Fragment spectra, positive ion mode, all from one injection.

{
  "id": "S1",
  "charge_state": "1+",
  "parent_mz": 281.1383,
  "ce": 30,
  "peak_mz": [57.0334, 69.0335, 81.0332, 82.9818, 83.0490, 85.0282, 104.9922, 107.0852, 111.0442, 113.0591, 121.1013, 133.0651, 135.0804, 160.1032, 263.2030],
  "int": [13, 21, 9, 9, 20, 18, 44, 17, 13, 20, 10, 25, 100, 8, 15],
  "annotation": ["C3H5O+", "C4H5O+", "C5H5O+", "", "C5H7O+", "C4H5O2+", "", "C8H11+", "C6H7O2+", "C6H9O2+", "C9H13+", "C9H9O+", "C9H11O+", "", ""]
}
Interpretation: Ion formula C15H21O5+; adduct and structure open. Estimated probability 0.98. Eluted at 1.3 min.
Candidates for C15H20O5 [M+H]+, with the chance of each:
0.13 C=CC1=CC=C(C2OCC3OC(O)CC(O)C3O2)CC1
0.87 other

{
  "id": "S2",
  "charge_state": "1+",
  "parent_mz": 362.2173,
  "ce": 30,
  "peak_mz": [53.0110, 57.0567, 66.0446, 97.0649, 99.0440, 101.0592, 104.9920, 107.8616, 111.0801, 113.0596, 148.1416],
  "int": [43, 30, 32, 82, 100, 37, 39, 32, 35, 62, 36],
  "annotation": ["", "", "", "C6H9O+", "C5H7O2+", "C5H9O2+", "", "", "C7H11O+", "C6H9O2+", ""]
}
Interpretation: Ion formula C17H32NO7+; adduct and structure open. Estimated probability 0.97. Eluted at 1.3 min.

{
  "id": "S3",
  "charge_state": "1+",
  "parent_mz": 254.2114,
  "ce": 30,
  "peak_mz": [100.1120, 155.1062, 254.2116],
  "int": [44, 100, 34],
  "annotation": ["C6H14N+", "C9H15O2+ loss of C6H13N", "precursor"]
}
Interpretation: Ion formula C15H28NO2+; adduct and structure open. Estimated probability 0.98. Eluted at 1.3 min.

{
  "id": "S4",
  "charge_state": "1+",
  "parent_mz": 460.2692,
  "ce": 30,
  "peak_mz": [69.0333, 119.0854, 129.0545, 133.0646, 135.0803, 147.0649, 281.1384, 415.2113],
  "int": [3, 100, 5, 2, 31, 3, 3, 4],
  "annotation": ["", "C9H11+", "C6H9O3+", "", "C9H11O+", "", "", ""]
}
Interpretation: Formula only (level 4): ion C26H38NO6+; adduct uncertain. Eluted at 1.3 min.

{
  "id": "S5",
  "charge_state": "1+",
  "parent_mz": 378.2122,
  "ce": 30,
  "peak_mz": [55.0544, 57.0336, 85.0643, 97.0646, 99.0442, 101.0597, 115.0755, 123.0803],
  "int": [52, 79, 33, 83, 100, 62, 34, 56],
  "annotation": ["C4H7+", "C3H5O+", "C5H9O+", "C6H9O+", "C5H7O2+", "C5H9O2+", "C6H11O2+", "C8H11O+"]
}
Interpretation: Likely formula C17H28O8 ([M+NH4]+, ion C17H32NO8+). Estimated probability 0.91. Eluted at 1.4 min.
Candidates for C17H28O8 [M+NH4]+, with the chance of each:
0.29 C(OCC(COCC1CO1)(COCC1CO1)COCC1CO1)C1CO1
0.05 CCC(=O)OCC(COC(=O)CC)(COC(=O)CC)COC(=O)CC
0.66 other

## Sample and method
Species: Caenorhabditis elegans
Instrument: Thermo Orbitrap ID-X Tribrid
Method: positive mode lipidomics, C18
Time: day 1 adult
Medium: NGM plates with OP50, 51 mM NaCl
Material: whole worms (day 1 adults)
Genotype: wild type
Sample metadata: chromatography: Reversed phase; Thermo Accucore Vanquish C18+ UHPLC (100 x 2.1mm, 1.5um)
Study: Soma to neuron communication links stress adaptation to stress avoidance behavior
